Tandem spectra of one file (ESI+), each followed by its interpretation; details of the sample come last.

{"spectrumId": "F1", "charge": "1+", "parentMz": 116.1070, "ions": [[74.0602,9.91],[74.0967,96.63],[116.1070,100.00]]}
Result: Fragments: 74.0967 C4H12N+, 74.0602 C3H8NO+. The ion is C6H14NO+. Eluted at 9.5 min.

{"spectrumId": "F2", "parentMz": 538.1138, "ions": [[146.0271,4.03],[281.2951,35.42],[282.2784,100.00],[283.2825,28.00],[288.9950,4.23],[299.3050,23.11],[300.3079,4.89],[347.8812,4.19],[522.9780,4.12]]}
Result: Unknown. Eluted at 8.5 min.

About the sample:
Source given for the study: environmental samples
Acquired on: Q Exactive
Sample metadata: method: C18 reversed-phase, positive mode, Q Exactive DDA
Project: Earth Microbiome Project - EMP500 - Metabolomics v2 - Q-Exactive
